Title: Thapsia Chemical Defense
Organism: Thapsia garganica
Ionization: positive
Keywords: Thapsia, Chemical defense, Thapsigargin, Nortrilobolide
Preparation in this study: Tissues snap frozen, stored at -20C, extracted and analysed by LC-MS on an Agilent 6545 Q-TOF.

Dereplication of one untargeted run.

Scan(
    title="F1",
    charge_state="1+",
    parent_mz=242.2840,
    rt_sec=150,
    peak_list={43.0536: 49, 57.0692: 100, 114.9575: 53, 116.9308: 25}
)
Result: Composition C16H36N+; not identified further. Class: Organonitrogen compounds.
Fragment ions: 43.0536 = C3H7+; 57.0692 = C4H9+

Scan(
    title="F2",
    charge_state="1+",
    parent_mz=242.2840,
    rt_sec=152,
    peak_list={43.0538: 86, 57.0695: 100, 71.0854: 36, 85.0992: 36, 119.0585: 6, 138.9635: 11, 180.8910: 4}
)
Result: Composition C16H36N+; not identified further. Class: Organonitrogen compounds.
Fragment ions: 43.0538 = C3H7+; 57.0695 = C4H9+; 71.0854 = C5H11+

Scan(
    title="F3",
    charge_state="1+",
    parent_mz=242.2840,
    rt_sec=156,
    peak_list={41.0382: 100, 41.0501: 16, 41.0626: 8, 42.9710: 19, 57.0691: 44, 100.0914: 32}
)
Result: Composition C16H36N+; not identified further. Class: Organonitrogen compounds.
Fragment ions: 41.0382 = C3H5+; 57.0691 = C4H9+

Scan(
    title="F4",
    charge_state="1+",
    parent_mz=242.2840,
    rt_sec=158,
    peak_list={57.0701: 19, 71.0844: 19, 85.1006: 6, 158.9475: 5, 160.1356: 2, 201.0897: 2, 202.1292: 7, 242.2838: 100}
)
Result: Composition C16H36N+; not identified further. Class: Organonitrogen compounds.
Fragment ions: 57.0701 = C4H9+; 71.0844 = C5H11+; 85.1006 = C6H13+; 242.2838 = C16H36N+ precursor

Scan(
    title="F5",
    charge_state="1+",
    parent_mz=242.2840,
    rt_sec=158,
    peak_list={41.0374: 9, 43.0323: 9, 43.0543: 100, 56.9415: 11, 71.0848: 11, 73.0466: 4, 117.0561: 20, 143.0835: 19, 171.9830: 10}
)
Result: Composition C16H36N+; not identified further. Class: Organonitrogen compounds.
Fragment ions: 41.0374 = C3H5+; 43.0543 = C3H7+; 71.0848 = C5H11+

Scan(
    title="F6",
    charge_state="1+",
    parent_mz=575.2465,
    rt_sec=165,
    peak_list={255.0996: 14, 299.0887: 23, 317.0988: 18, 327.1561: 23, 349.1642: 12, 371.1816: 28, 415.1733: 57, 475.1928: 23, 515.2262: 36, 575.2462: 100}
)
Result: Ion C28H40NaO11+, likely [M+Na]+ of C28H40O11; structure open. Class: Carboxylic acids and derivatives.
Structure candidates for C28H40O11 [M+Na]+, most likely first: CC=C(C)C(=O)OC1C(C)=C2C(C1OC(=O)CCCCC)C(C)(OC(C)=O)CC(O)C1(O)C2OC(=O)C1(C)O (0.38); not listed (0.62)
Fragment ions: 349.1642 = C19H25O6+; 575.2462 = C28H40NaO11+ precursor

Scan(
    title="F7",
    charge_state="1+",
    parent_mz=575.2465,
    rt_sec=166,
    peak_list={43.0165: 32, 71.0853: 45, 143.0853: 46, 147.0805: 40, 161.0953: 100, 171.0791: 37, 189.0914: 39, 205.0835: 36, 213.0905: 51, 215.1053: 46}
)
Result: Ion C28H40NaO11+, likely [M+Na]+ of C28H40O11; structure open. Another ion of the same compound would help confirm this.
Fragment ions: 71.0853 = C5H11+; 143.0853 = C11H11+; 147.0805 = C10H11O+; 161.0953 = C11H13O+; 171.0791 = C12H11O+; 189.0914 = C12H13O2+; 205.0835 = C10H14NaO3+; 213.0905 = C14H13O2+; 215.1053 = C14H15O2+

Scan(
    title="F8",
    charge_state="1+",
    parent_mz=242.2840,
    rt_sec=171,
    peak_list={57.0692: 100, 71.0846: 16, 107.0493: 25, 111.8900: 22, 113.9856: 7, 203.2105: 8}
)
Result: Composition C16H36N+; not identified further. Class: Organonitrogen compounds.
Fragment ions: 57.0692 = C4H9+; 71.0846 = C5H11+

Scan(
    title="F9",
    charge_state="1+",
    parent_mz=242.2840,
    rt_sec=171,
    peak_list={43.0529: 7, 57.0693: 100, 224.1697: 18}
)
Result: Composition C16H36N+; not identified further. Class: Organonitrogen compounds.
Fragment ions: 43.0529 = C3H7+; 57.0693 = C4H9+

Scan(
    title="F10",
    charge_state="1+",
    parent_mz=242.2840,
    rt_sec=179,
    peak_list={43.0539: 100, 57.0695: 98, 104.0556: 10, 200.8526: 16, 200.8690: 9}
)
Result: Composition C16H36N+; not identified further. Class: Organonitrogen compounds.
Fragment ions: 43.0539 = C3H7+; 57.0695 = C4H9+

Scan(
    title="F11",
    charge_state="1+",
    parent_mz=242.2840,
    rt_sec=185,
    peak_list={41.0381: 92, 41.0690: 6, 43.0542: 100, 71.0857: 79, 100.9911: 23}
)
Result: Composition C16H36N+; not identified further. Class: Organonitrogen compounds.
Fragment ions: 41.0381 = C3H5+; 43.0542 = C3H7+; 71.0857 = C5H11+

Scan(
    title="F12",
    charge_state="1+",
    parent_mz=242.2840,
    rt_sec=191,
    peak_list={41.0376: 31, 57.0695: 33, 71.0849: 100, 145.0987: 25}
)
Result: Composition C16H36N+; not identified further. Class: Organonitrogen compounds.
Fragment ions: 41.0376 = C3H5+; 57.0695 = C4H9+; 71.0849 = C5H11+

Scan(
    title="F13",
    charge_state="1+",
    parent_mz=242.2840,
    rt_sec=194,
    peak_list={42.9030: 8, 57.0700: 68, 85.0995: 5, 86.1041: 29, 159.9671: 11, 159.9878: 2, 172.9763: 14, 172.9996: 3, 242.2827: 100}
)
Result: Composition C16H36N+; not identified further. Class: Organonitrogen compounds.
Fragment ions: 57.0700 = C4H9+; 242.2827 = C16H36N+ precursor

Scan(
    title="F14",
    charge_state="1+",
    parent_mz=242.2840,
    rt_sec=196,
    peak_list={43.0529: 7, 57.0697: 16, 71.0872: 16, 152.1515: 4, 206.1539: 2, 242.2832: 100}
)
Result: Composition C16H36N+; not identified further. Class: Organonitrogen compounds.
Fragment ions: 43.0529 = C3H7+; 57.0697 = C4H9+; 242.2832 = C16H36N+ precursor

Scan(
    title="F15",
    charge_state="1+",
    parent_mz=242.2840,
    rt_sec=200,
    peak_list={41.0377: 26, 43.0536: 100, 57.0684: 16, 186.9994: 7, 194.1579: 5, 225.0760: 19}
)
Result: Composition C16H36N+; not identified further. Class: Organonitrogen compounds.
Fragment ions: 41.0377 = C3H5+; 43.0536 = C3H7+

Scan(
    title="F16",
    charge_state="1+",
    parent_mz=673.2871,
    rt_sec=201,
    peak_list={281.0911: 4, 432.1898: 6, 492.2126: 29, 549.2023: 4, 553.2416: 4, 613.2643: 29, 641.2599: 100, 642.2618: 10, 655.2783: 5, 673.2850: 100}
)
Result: Ion C36H41N4O9+, likely [M+H]+ of C36H40N4O9; structure open. Class: Tetrapyrroles and derivatives.
Fragment ions: 432.1898 = C25H26N3O4+; 549.2023 = C33H29N2O6+; 613.2643 = C34H37N4O7+ loss of C2H4O2; 641.2599 = C35H37N4O8+ loss of CH4O; 655.2783 = C36H39N4O8+ loss of H2O; 673.2850 = C36H41N4O9+ precursor

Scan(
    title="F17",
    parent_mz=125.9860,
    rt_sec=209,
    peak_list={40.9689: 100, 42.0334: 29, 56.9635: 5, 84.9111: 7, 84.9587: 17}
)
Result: Unknown.

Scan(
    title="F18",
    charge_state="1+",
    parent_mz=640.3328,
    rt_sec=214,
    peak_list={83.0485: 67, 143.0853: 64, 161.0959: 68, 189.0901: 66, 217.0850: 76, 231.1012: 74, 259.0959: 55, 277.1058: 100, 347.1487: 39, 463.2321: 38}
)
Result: Ion C32H50NO12+, likely [M+NH4]+ of C32H46O12; structure open. Class: Carboxylic acids and derivatives.
Structure candidates for C32H46O12 [M+NH4]+, most likely first: thapsigargicin, CC=C(C)C(=O)OC1C(C)=C2C(C1OC(=O)CCCCC)C(C)(OC(C)=O)CC(OC(=O)CCC)C1(O)C2OC(=O)C1(C)O (0.43); CC=C(C)C(=O)OC1C(C)=C2C(C1OC(=O)CCCC)C(C)(OC(C)=O)CC(OC(=O)C(C)CC)C1(O)C2OC(=O)C1(C)O (0.07); not listed (0.50)
Fragment ions: 83.0485 = C5H7O+; 143.0853 = C11H11+; 161.0959 = C11H13O+; 189.0901 = C12H13O2+; 217.0850 = C13H13O3+; 231.1012 = C14H15O3+; 259.0959 = C15H15O4+; 277.1058 = C15H17O5+; 347.1487 = C19H23O6+; 463.2321 = C25H35O8+

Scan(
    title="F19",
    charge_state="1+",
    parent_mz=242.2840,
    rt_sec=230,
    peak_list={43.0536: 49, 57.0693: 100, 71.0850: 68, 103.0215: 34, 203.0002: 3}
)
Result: Composition C16H36N+; not identified further. Class: Organonitrogen compounds.
Fragment ions: 43.0536 = C3H7+; 57.0693 = C4H9+; 71.0850 = C5H11+

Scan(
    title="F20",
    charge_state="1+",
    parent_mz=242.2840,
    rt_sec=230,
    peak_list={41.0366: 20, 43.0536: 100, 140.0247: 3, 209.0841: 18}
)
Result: Composition C16H36N+; not identified further. Class: Organonitrogen compounds.
Fragment ions: 43.0536 = C3H7+

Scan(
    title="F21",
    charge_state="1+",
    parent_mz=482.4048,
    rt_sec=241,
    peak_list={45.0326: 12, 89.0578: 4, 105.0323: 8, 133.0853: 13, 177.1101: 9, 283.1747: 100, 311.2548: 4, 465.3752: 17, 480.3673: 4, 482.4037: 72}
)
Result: Ion C25H56NO7+, likely [M+NH4]+ of C25H52O7; structure open. Class: Organooxygen compounds.
Structure candidates for C25H52O7 [M+NH4]+, most likely first: CCCCCCCCCCCCCOCCOCCOCCOCCOCCOCCO (0.19); CCCCCCCCCCCC(C)OCCOCCOCCOCCOCCOCCO (in silico) (0.10); not listed (0.71)
Fragment ions: 45.0326 = C2H5O+; 105.0323 = C7H5O+; 283.1747 = C12H27O7+; 465.3752 = C25H53O7+ loss of NH3

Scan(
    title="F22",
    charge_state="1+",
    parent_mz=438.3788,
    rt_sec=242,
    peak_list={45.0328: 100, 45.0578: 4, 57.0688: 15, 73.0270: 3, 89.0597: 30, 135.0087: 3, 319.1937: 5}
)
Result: Ion C23H52NO6+, likely [M+NH4]+ of C23H48O6; structure open. Class: Organooxygen compounds.
Structure candidates for C23H48O6 [M+NH4]+, most likely first: 2-[2-[2-[2-(2-tridecoxyethoxy)ethoxy]ethoxy]ethoxy]ethanol, CCCCCCCCCCCCCOCCOCCOCCOCCOCCO (0.45); not listed (0.55)
Fragment ions: 45.0328 = C2H5O+; 57.0688 = C4H9+

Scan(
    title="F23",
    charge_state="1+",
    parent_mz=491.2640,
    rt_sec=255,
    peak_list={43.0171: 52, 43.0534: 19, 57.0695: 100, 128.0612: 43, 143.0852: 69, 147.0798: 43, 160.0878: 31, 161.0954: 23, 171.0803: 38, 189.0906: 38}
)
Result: Composition C27H39O8+; not identified further.
Fragment ions: 43.0171 = C2H3O+; 43.0534 = C3H7+; 57.0695 = C4H9+; 128.0612 = C10H8+•; 143.0852 = C11H11+; 147.0798 = C10H11O+; 160.0878 = C11H12O+•; 161.0954 = C11H13O+; 171.0803 = C12H11O+; 189.0906 = C12H13O2+

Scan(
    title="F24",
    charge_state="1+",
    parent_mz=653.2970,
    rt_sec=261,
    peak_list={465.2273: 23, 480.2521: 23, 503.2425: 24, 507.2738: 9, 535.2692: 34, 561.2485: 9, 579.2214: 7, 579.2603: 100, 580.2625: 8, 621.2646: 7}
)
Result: Ion C37H41N4O7+, likely [M+H]+ of C37H40N4O7; structure open. Class: Tetrapyrroles and derivatives.
Structure candidates for C37H40N4O7 [M+H]+, most likely first: C=Cc1c(C)c2cc3nc(c4c5nc(cc6[nH]c(cc1[nH]2)c(C)c6CC)C(C)=C5C(=O)OC4(OC)C(=O)OC)C(CCC(=O)OC)C3C (0.15); C=Cc1c2[nH]c(c1C)C=C1N=C(C(=C(O)C(=O)OC)C3=NC(=CC4=NC(=C2)C(C)=C4CC)C(C)=C3C(=O)OC)C(CCC(=O)OC)C1C (0.15); CCC1=C(C=O)c2cc3[nH]c(cc4nc(c5c6[nH]c(cc1n2)c(C)c6C(=O)C5(OC)C(=O)OC)C(CCC(=O)OC)C4C)c(C)c3CC (in silico) (0.03); not listed (0.67)
Fragment ions: 480.2521 = C32H34NO3+; 561.2485 = C34H33N4O4+ loss of C3H8O3; 579.2214 = C33H31N4O6+ loss of C4H10O; 579.2603 = C34H35N4O5+ loss of C3H6O2; 621.2646 = C36H37N4O6+ loss of CH4O

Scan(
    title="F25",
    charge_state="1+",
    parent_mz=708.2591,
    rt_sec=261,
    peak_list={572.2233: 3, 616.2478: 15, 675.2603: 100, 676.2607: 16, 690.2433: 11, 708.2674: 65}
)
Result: Unknown.

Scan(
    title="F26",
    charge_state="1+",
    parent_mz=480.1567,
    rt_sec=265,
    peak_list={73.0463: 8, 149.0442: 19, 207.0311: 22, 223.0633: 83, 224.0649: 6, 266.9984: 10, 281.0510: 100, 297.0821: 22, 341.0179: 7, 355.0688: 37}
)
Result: No confident match or formula.

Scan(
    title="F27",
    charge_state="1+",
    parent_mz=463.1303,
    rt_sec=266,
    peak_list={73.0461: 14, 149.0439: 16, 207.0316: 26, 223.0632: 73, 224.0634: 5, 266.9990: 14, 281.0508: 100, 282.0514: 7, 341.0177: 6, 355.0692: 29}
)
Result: No annotation.

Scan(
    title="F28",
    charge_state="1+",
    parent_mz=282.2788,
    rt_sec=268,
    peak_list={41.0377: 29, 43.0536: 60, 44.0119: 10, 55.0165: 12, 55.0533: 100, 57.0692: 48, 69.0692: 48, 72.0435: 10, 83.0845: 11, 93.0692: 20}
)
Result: Ion C18H36NO+, likely [M+H]+ of C18H35NO; structure open.
Fragment ions: 41.0377 = C3H5+; 43.0536 = C3H7+; 44.0119 = CH2NO+; 55.0165 = C3H3O+; 55.0533 = C4H7+; 57.0692 = C4H9+; 69.0692 = C5H9+; 72.0435 = C3H6NO+; 83.0845 = C6H11+; 93.0692 = C7H9+

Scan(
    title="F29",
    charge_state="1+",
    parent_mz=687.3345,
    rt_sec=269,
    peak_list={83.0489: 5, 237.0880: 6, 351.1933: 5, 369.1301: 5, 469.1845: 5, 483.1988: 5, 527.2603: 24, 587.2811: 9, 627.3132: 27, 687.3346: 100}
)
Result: Ion C35H52NaO12+, likely [M+Na]+ of C35H52O12; structure open. Class: Carboxylic acids and derivatives.
Structure candidates for C35H52O12 [M+Na]+, most likely first: CC=C(C)C(=O)OC1C(C)=C2C(C1OC(=O)CCCCCCC)C(C)(OC(C)=O)CC(OC(=O)C(C)CC)C1(O)C2OC(=O)C1(C)O (0.22); CC=C(C)C(=O)OC1C(C)=C2C(C1OC(=O)CCCC(C)CC)C(C)(OC(C)=O)CC(OC(=O)C(C)CC)C1(O)C2OC(=O)C1(C)O (0.07); CC=C(C)C(=O)OC1C(C)=C2C(C1OC(=O)CCCCC(C)C)C(C)(OC(C)=O)CC(OC(=O)C(C)CC)C1(O)C2OC(=O)C1(C)O (0.03); not listed (0.68)
Fragment ions: 83.0489 = C5H7O+; 237.0880 = C14H14NaO2+; 469.1845 = C24H30NaO8+; 483.1988 = C25H32NaO8+; 627.3132 = C33H48NaO10+ loss of C2H4O2; 687.3346 = C35H52NaO12+ precursor

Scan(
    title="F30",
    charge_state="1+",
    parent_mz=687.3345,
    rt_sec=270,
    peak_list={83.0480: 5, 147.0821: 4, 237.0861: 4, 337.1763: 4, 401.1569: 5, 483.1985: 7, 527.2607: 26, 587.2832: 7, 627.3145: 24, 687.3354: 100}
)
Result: Ion C35H52NaO12+, likely [M+Na]+ of C35H52O12; structure open. Class: Carboxylic acids and derivatives.
Structure candidates for C35H52O12 [M+Na]+, most likely first: CC=C(C)C(=O)OC1C(C)=C2C(C1OC(=O)CCCCCCC)C(C)(OC(C)=O)CC(OC(=O)C(C)CC)C1(O)C2OC(=O)C1(C)O (0.21); CC=C(C)C(=O)OC1C(C)=C2C(C1OC(=O)CCCC(C)CC)C(C)(OC(C)=O)CC(OC(=O)C(C)CC)C1(O)C2OC(=O)C1(C)O (0.07); CC=C(C)C(=O)OC1C(C)=C2C(C1OC(=O)CCCCC(C)C)C(C)(OC(C)=O)CC(OC(=O)C(C)CC)C1(O)C2OC(=O)C1(C)O (0.03); not listed (0.69)
Fragment ions: 83.0480 = C5H7O+; 237.0861 = C14H14NaO2+; 483.1985 = C25H32NaO8+; 687.3354 = C35H52NaO12+ precursor

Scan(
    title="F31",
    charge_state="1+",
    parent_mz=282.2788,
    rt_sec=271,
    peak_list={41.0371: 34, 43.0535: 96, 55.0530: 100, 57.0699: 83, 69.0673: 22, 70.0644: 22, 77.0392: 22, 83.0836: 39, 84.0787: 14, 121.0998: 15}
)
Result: Ion C18H36NO+, likely [M+H]+ of C18H35NO; structure open.
Fragment ions: 43.0535 = C3H7+; 55.0530 = C4H7+; 57.0699 = C4H9+; 70.0644 = C4H8N+; 77.0392 = C6H5+; 121.0998 = C9H13+

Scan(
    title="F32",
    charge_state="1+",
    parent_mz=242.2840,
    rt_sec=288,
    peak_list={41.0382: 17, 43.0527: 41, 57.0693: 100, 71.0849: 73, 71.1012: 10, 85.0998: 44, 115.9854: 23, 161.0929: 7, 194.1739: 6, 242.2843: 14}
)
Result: Composition C16H36N+; not identified further. Class: Organonitrogen compounds.
Fragment ions: 41.0382 = C3H5+; 57.0693 = C4H9+; 71.0849 = C5H11+; 85.0998 = C6H13+; 242.2843 = C16H36N+ precursor

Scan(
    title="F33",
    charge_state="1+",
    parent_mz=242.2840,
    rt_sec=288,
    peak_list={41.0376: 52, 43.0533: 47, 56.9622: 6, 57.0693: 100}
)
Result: Composition C16H36N+; not identified further. Class: Organonitrogen compounds.
Fragment ions: 41.0376 = C3H5+; 43.0533 = C3H7+; 57.0693 = C4H9+

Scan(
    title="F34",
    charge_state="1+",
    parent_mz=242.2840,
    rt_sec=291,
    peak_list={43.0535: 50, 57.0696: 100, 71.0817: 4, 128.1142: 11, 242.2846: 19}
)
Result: Composition C16H36N+; not identified further. Class: Organonitrogen compounds.
Fragment ions: 43.0535 = C3H7+; 57.0696 = C4H9+; 242.2846 = C16H36N+ precursor

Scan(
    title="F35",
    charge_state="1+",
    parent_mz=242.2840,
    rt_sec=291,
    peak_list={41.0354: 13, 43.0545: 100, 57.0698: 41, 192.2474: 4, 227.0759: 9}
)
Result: Composition C16H36N+; not identified further. Class: Organonitrogen compounds.
Fragment ions: 43.0545 = C3H7+; 57.0698 = C4H9+

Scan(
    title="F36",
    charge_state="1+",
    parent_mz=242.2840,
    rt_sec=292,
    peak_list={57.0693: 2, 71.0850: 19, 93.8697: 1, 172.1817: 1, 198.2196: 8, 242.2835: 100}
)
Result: Composition C16H36N+; not identified further. Class: Organonitrogen compounds.
Fragment ions: 57.0693 = C4H9+; 71.0850 = C5H11+; 198.2196 = C13H28N+ loss of C3H8; 242.2835 = C16H36N+ precursor

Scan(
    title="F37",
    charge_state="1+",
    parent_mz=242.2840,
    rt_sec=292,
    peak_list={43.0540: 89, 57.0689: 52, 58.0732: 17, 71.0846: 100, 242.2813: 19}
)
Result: Composition C16H36N+; not identified further. Class: Organonitrogen compounds.
Fragment ions: 43.0540 = C3H7+; 57.0689 = C4H9+; 71.0846 = C5H11+; 242.2813 = C16H36N+ precursor

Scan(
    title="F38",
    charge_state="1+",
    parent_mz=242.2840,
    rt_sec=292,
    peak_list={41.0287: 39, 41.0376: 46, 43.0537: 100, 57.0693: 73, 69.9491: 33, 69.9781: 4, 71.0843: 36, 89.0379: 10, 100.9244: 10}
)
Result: Composition C16H36N+; not identified further. Class: Organonitrogen compounds.
Fragment ions: 41.0376 = C3H5+; 43.0537 = C3H7+; 57.0693 = C4H9+; 71.0843 = C5H11+
